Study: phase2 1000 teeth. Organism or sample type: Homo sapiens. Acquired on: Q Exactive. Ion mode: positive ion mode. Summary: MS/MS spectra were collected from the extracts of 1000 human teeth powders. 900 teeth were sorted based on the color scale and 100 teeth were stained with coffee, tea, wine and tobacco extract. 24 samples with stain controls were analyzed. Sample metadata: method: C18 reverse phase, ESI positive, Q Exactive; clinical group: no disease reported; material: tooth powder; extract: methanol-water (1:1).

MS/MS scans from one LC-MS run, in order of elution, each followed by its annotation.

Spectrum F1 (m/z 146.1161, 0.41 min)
>30%: 146.1162 [C7H16NO2+ (precursor)], 114.0903 [C6H12NO+], 86.0594 [C4H8NO+]. 5-30%: 87.0433 [C4H7O2+], 82.0645 [C5H8N+], 104.0697 [C4H10NO2+]. <5%: 128.0806, 100.0748 [C5H10NO+], 87.0625, 128.0695, 128.1057 [C7H14NO+], 86.0956 [C5H12N+], 129.0645, 100.1112 [C6H14N+], 85.0642 [C5H9O+], 84.0800 [C5H10N+], 100.0383, 111.0544.
Annotation: Ion formula C7H16NO2+; adduct and structure open. (p = 1.00)

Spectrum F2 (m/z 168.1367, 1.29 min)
>30%: 168.1367 [C10H18NO+ (precursor)], 125.0949 [C8H13O+]. 5-30%: 98.0591 [C5H8NO+], 151.1103 [C10H15O+]. <5%: 109.1002 [C8H13+], 84.9590, 123.1156 [C9H15+], 107.0844 [C8H11+], 89.0589, 126.0538, 102.9693, 123.0792, 81.0692, 150.0539, 150.0904, 150.1266, 85.9623, 113.0951.
Annotation: Ion formula C10H18NO+; adduct and structure open. (p = 0.98)

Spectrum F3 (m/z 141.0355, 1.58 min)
>30%: 141.0355 [C7H9OS+ (precursor)]. 5-30%: 124.0329 [C7H8S+•], 126.0122 [C6H6OS+•], 78.0459 [C6H6+•]. <5%: 79.0537 [C6H7+], 95.0847, 111.0432, 94.0405, 113.0697, 125.0046 [C6H5OS+], 99.0910, 123.0251, 97.0639, 123.0793, 95.0483, 114.0539, 113.1063, 96.0435.
Annotation: C7H9OS+; most likely C7H8OS as [M+H]+. No structure assigned. (p = 0.81).
Candidates for C7H8OS [M+H]+, with the chance of each: 45% Methyl phenyl sulfoxide, C[S+]([O-])c1ccccc1; 55% other

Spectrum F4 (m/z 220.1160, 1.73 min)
>30%: 115.0744 [C6H11O2+]. 5-30%: 97.0640 [C6H9O+], 143.0690 [C7H11O3+], 171.0637 [C8H11O4+], 203.0899 [C9H15O5+], 88.0386, 125.0587 [C7H9O2+]. <5%: 106.0490, 133.0846.
Annotation: C9H18NO5+; most likely C9H14O5 as [M+NH4]+. No structure assigned. (p = 0.93)

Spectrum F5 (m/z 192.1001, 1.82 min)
>30%: 192.1002 [C11H14NO2+ (precursor)], 91.0535 [C7H7+]. 5-30%: 100.1112, 99.0432 [C5H7O2+], 86.0958. <5%: 146.0587 [C9H8NO+], 150.0902 [C9H12NO+], 174.0895.
Annotation: Ion formula C11H14NO2+; adduct and structure open. (p = 0.99)

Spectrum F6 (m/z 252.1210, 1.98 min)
>30%: 234.1103 [C13H16NO3+], 211.1422, 216.1000 [C13H14NO2+]. 5-30%: 204.1001 [C12H14NO2+], 252.1170, 176.1056 [C11H14NO+], 188.1049 [C12H14NO+], 86.0957 [C5H12N+], 174.0898 [C11H12NO+], 206.1523, 166.0847 [C9H12NO2+], 206.1146. <5%: 152.1055 [C9H14NO+], 123.0667, 172.1107, 148.0745, 101.0587, 120.0795.
Annotation: C13H18NO4+; most likely C13H17NO4 as [M+H]+. No structure assigned. (p = 0.93)

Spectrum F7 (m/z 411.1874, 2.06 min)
>30%: 394.1851 [C23H26N2O4+•]. 5-30%: 411.1876 [C23H27N2O5+ (precursor)], 116.0695 [C5H10NO2+], 379.1616 [C22H23N2O4+], 393.1769 [C23H25N2O4+]. <5%: 86.0957 [C5H12N+], 211.1419, 173.0905, 98.0589, 187.1062, 120.0794.
Annotation: C23H27N2O5+; most likely C23H26N2O5 as [M+H]+. No structure assigned. (p = 0.99).
Candidates for C23H26N2O5 [M+H]+, with the chance of each: 28% Brucine N-oxide, COc1cc2c(cc1OC)C13CC[N+]4([O-])CC5=CCOC6CC(=O)N2C1C6C5CC34; 10% isobrucine N-oxide, COc1cc2c(cc1OC)C13CC[N+]4([O-])CC(=CCO)C(CC14)C1=CCC(=O)N2C13; 4% COc1cc2c(cc1OC)[N+]1([O-])C(=O)CC3OCC=C4CN5CCC26C5CC4C3C61; 58% other

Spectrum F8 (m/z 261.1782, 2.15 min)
>30%: 154.1212 [C9H16NO+], 199.1422 [C10H19N2O2+], 233.0900. 5-30%: 120.0797 [C8H10N+], 155.1249, 118.0487 [C4H8NO3+], 86.0957 [C5H12N+], 81.0692 [C6H9+], 156.1369 [C9H18NO+], 138.1265 [C9H16N+], 200.1257 [C10H18NO3+], 138.0980, 216.1577 [C11H22NO3+]. <5%: 109.1002 [C8H13+], 199.1137, 98.0955 [C6H12N+], 156.1085, 199.0939.
Annotation: Ion formula C12H25N2O4+; adduct and structure open. (p = 0.98)

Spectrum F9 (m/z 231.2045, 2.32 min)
>30%: 231.2048 [C12H27N2O2+ (precursor)], 185.1632 [C10H21N2O+]. 5-30%: 102.0541 [C4H8NO2+], 168.1369 [C10H18NO+], 214.1782 [C12H24NO2+]. <5%: 83.0849 [C6H11+], 81.0442 [C4H5N2+], 122.0589, 116.0697 [C5H10NO2+], 142.1580 [C9H20N+], 98.0956, 144.1008, 112.0748, 126.1264, 110.0593, 155.1168, 97.1003, 83.0486.
Annotation: Ion formula C12H27N2O2+; adduct and structure open. (p = 0.91)

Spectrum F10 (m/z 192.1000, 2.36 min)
>30%: 174.0898 [C11H12NO+], 192.0998 [C11H14NO2+ (precursor)], 91.0534 [C7H7+]. 5-30%: 146.0951 [C10H12N+], 100.1112, 104.0486 [C7H6N+]. <5%: 132.0797 [C9H10N+], 105.0688, 120.0433, 133.0636, 122.0588, 86.0957.
Annotation: Ion formula C11H14NO2+; adduct and structure open. (p = 1.00)

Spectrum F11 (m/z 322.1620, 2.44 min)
>30%: 276.1569 [C16H22NO3+]. 5-30%: 113.0587 [C6H9O2+], 322.1625 [C17H24NO5+ (precursor)], 146.0952 [C10H12N+], 203.1047 [C13H15O2+], 200.1051 [C13H14NO+], 199.0947 [C10H15O4+]. <5%: 161.0585 [C10H9O2+], 258.1469 [C16H20NO2+], 305.1566, 127.0742, 287.1468, 263.1255, 304.1520, 286.1402, 299.0392, 221.0793.
Annotation: C17H24NO5+; most likely C17H23NO5 as [M+H]+. No structure assigned. (p = 0.93)

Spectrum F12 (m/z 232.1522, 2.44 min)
>30%: 134.0800 [C5H12NO3+], 102.0541 [C4H8NO2+], 127.1107 [C8H15O+], 117.0536 [C5H9O3+], 214.1418 [C11H20NO3+], 84.0438 [C4H6NO+], 81.0694 [C6H9+], 116.0696 [C5H10NO2+]. 5-30%: 99.0432 [C5H7O2+], 189.0894, 174.0732, 170.1159 [C9H16NO2+], 83.0851 [C6H11+], 232.1514 [C11H22NO4+ (precursor)], 110.0592 [C6H8NO+], 148.0948 [C6H14NO3+], 123.0624, 122.0589 [C7H8NO+].
Annotation: Ion formula C11H22NO4+; adduct and structure open. (p = 0.99)

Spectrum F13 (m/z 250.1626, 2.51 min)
>30%: 127.0742 [C7H11O2+]. 5-30%: 101.0589 [C5H9O2+], 83.0485 [C5H7O+], 208.1425, 154.1212 [C9H16NO+], 118.0488. <5%: 216.1576, 152.1060, 232.1314, 219.0555, 109.1002.
Annotation: Ion formula C11H24NO5+; adduct and structure open. (p = 0.94)

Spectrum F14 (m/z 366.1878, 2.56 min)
>30%: 276.1566 [C16H22NO3+]. 5-30%: 113.0586 [C6H9O2+], 366.1890 [C19H28NO6+ (precursor)], 200.1051 [C13H14NO+], 286.1406 [C17H20NO3+], 348.1783 [C19H26NO5+], 155.0689 [C8H11O3+], 146.0952 [C10H12N+]. <5%: 258.1472, 212.1261, 199.0954, 172.1106.
Annotation: Ion formula probably C19H28NO6+. (p = 0.80)

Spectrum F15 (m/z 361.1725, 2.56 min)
>30%: 271.1414 [C16H19N2O2+], 115.0742 [C6H11O2+]. 5-30%: 185.1633, 120.0797 [C8H10N+], 230.1153 [C14H16NO2+], 159.1004 [C8H15O3+], 343.1628 [C19H23N2O4+], 203.0596, 281.1263 [C17H17N2O2+], 361.1771, 86.0957 [C5H12N+], 204.0637 [C11H10NO3+]. <5%: 113.0586, 203.1159, 88.0387, 114.0539, 167.0686, 84.0803.
Annotation: C19H25N2O5+; most likely C19H24N2O5 as [M+H]+. No structure assigned. (p = 0.79)

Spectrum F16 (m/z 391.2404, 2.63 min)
>30%: 228.1574 [C12H22NO3+]. 5-30%: 184.1315 [C10H18NO2+], 224.1625 [C13H22NO2+], 271.1626 [C13H23N2O4+], 267.1678, 140.1421 [C9H18N+], 166.1212 [C10H16NO+], 88.0385 [C3H6NO2+], 149.0221 [C8H5O3+], 206.1523 [C13H20NO+], 140.1056 [C8H14NO+], 268.1881 [C15H26NO3+], 97.1003 [C7H13+], 182.1522 [C11H20NO+], 112.1111 [C7H14N+], 114.0539 [C5H8NO2+], 209.1264 [C11H17N2O2+], 123.1155 [C9H15+].
Annotation: Ion C18H35N2O7+; neutral C18H34N2O7, RDBE 3; structure open.

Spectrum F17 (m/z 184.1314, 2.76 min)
>30%: 184.1316 [C10H18NO2+ (precursor)], 97.1004 [C7H13+]. 5-30%: 123.1157 [C9H15+], 81.0693 [C6H9+], 114.1267 [C7H16N+], 140.1420 [C9H18N+], 142.0850 [C7H12NO2+], 98.0955 [C6H12N+], 140.1056 [C8H14NO+], 156.1372 [C9H18NO+]. <5%: 84.0801 [C5H10N+], 128.0697 [C6H10NO2+], 166.1210 [C10H16NO+], 88.0385 [C3H6NO2+], 121.1000 [C9H13+], 95.0846 [C7H11+], 100.0384, 113.9627.
Annotation: Ion formula C10H18NO2+; adduct and structure open. (p = 1.00)

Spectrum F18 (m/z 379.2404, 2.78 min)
>30%: 273.1781 [C13H25N2O4+], 168.1368 [C10H18NO+], 255.1679, 107.0693 [C4H11O3+], 317.2040 [C15H29N2O5+], 88.0386 [C3H6NO2+]. 5-30%: 89.0589 [C4H9O2+], 185.1631 [C10H21N2O+], 229.1888 [C12H25N2O2+], 98.0955 [C6H12N+], 229.1532 [C11H21N2O3+], 112.0746 [C6H10NO+], 126.0901 [C7H12NO+], 212.1627 [C12H22NO2+], 89.0417. <5%: 126.1265 [C8H16N+], 211.1422, 361.2299.
Annotation: C17H35N2O7+; most likely C17H34N2O7 as [M+H]+. No structure assigned. (p = 0.95)

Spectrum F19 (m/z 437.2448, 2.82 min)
>30%: 147.0638 [C6H11O4+], 255.1678 [C13H23N2O3+], 317.2039 [C15H29N2O5+], 273.1780 [C13H25N2O4+], 168.1367 [C10H18NO+]. 5-30%: 88.0385 [C3H6NO2+], 75.0436 [C3H7O2+], 375.2090 [C17H31N2O7+], 229.1888 [C12H25N2O2+], 357.1986 [C17H29N2O6+], 98.0955 [C6H12N+], 185.1630 [C10H21N2O+]. <5%: 285.1779 [C14H25N2O4+], 212.1624 [C12H22NO2+], 101.0587, 229.1535, 112.0746, 347.2143.
Annotation: C19H37N2O9+; most likely C19H36N2O9 as [M+H]+. No structure assigned. (p = 0.94)

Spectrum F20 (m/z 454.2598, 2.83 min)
>30%: 199.0946 [C10H15O4+], 113.0587 [C6H9O2+]. 5-30%: 419.2243 [C20H35O9+], 181.0842 [C10H13O3+], 89.0589 [C4H9O2+], 287.1462, 243.1204 [C12H19O5+], 133.0847 [C6H13O3+], 127.0742 [C7H11O2+], 331.1723, 109.0639 [C7H9O+], 81.0692 [C6H9+], 100.1112, 210.1470 [C12H20NO2+], 153.0897 [C9H13O2+]. <5%: 283.1722 [C12H27O7+], 182.1522, 375.1996.
Annotation: C20H40NO10+; most likely C20H36O10 as [M+NH4]+. No structure assigned. (p = 0.92)

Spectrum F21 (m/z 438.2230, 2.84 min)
>30%: 438.2235 [C26H32NO5+ (precursor)]. 5-30%: 135.0791 [C9H11O+], 80.0489 [C5H6N+], 93.0565 [C6H7N+•]. <5%: 209.1154 [C12H17O3+], 136.0744 [C8H10NO+], 107.0482 [C7H7O+], 147.0639 [C6H11O4+], 86.0957 [C5H12N+], 191.1051 [C12H15O2+], 256.1709, 227.0894 [C11H15O5+], 318.2072, 274.1813, 173.0944 [C12H13O+], 148.0673, 161.0946, 120.0799.
Annotation: C26H32NO5+; most likely C26H32NO5 as [M]+. No structure assigned. (p = 0.94).
Candidates for C26H32NO5 [M]+, with the chance of each: 20% CC(C)(c1ccc(OCC(O)CO)cc1)c1ccc(OCC(O)C[n+]2ccccc2)cc1 (in silico); 80% other

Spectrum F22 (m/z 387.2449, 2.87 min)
>30%: 113.0586 [C6H9O2+], 387.2454 [C19H35N2O6+ (precursor)]. 5-30%: 257.1834 [C13H25N2O3+], 197.1629 [C11H21N2O+], 327.2247 [C17H31N2O4+]. <5%: 154.1575, 131.0690, 214.1780, 212.1624, 301.2090.
Annotation: C19H35N2O6+; most likely C19H34N2O6 as [M+H]+. No structure assigned. (p = 0.97)

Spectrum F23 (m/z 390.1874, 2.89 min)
>30%: 390.1878 [C21H28NO6+ (precursor)], 344.1826 [C20H26NO4+], 274.1775 [C17H24NO2+]. 5-30%: 326.1719 [C20H24NO3+], 316.1875 [C19H26NO3+], 146.0951 [C10H12N+], 372.1776 [C21H26NO5+], 200.1049 [C13H14NO+]. <5%: 298.1774 [C19H24NO2+], 150.0898 [C9H12NO+], 256.1680 [C17H22NO+], 113.0587 [C6H9O2+], 218.1157 [C13H16NO2+], 120.0795, 176.0688, 308.1609, 132.0795, 354.1653.
Annotation: C21H28NO6+; most likely C21H27NO6 as [M+H]+. No structure assigned. (p = 0.86)

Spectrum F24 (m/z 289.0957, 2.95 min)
>30%: 271.0855, 219.0550. 5-30%: 131.0843 [C10H11+], 289.0957 [C16H18O3P+ (precursor)], 201.0442. <5%: 129.0686 [C10H9+], 243.0910, 207.1150, 91.0534.
Annotation: C16H18O3P+; most likely C16H17O3P as [M+H]+. No structure assigned. (p = 0.91).
Candidates for C16H17O3P [M+H]+, with the chance of each: 17% 3-diphenylphosphoryl-2-methylpropanoic acid, CC(CP(=O)(c1ccccc1)c1ccccc1)C(=O)O; 12% 2-diphenylphosphorylbutanoic acid, CCC(C(=O)O)P(=O)(c1ccccc1)c1ccccc1; 8% 2-diphenylphosphoryl-1-[(2S)-oxiran-2-yl]ethanol, O=P(CC(O)C1CO1)(c1ccccc1)c1ccccc1; 7% 4-diphenylphosphorylbut-3-ene-1,2-diol, O=P(C=CC(O)CO)(c1ccccc1)c1ccccc1; 56% other

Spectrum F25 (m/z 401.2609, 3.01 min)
>30%: 113.0586 [C6H9O2+], 401.2611 [C20H37N2O6+ (precursor)]. 5-30%: 197.1629 [C11H21N2O+], 271.1989 [C14H27N2O3+], 327.2247 [C17H31N2O4+], 212.1625 [C12H22NO2+]. <5%: 154.1576, 315.2250, 131.0690.
Annotation: C20H37N2O6+; most likely C20H36N2O6 as [M+H]+. No structure assigned. (p = 0.98)

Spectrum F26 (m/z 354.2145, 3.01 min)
>30%: 354.2148 [C21H28N3O2+ (precursor)], 173.1058 [C11H13N2+]. 5-30%: 313.1870 [C19H25N2O2+], 113.0586 [C6H9O2+], 336.2047 [C21H26N3O+], 269.1626 [C17H21N2O+], 133.0874. <5%: 86.0959 [C5H12N+], 194.1158 [C11H16NO2+], 278.1627 [C18H20N3+], 309.1802, 251.1518 [C17H19N2+], 327.2257, 211.1427.
Annotation: C21H28N3O2+; most likely C21H27N3O2 as [M+H]+. No structure assigned. (p = 0.79)

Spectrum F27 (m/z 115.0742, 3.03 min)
>30%: 115.0743 [C6H11O2+ (precursor)], 97.0639 [C6H9O+]. 5-30%: 87.0434 [C4H7O2+], 88.0385, 98.0591.
Annotation: C6H11O2+; most likely C6H10O2 as [M+H]+. No structure assigned. (p = 0.94).
Candidates for C6H10O2 [M+H]+, with the chance of each: 19% 3-hexenoic acid, CCC=CCC(=O)O; 6% 5-Hexanolide, CC1CCCC(=O)O1; 6% Hexane-2,5-dione, CC(=O)CCC(C)=O; 5% 4-Methyl-2-pentenoic acid, CC(C)C=CC(=O)O; 4% Cyclopentanecarboxylic acid, O=C(O)C1CCCC1; 60% other

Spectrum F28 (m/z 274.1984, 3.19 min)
>30%: 151.1468 [C11H19+], 95.0847 [C7H11+], 212.1627 [C12H22NO2+]. 5-30%: 257.1729 [C14H25O4+], 109.1002 [C8H13+], 111.1156 [C8H15+], 207.1365 [C13H19O2+], 239.1621 [C14H23O3+], 135.1156 [C10H15+], 81.0694 [C6H9+], 186.1835 [C11H24NO+], 179.1409 [C12H19O+], 169.1402, 213.1465 [C12H21O3+], 167.1416 [C11H19O+], 143.0693 [C7H11O3+], 230.1726 [C12H24NO3+], 181.1196.
Annotation: Ion formula C14H28NO4+; adduct and structure open. (p = 0.98)

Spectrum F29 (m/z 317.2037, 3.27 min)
>30%: 107.0694 [C4H11O3+], 255.1681 [C13H23N2O3+], 317.2040 [C15H29N2O5+ (precursor)], 89.0590 [C4H9O2+]. 5-30%: 88.0386 [C3H6NO2+]. <5%: 253.1530, 168.1371, 113.0586, 165.1260.
Annotation: Ion formula probably C15H29N2O5+. (p = 0.84)
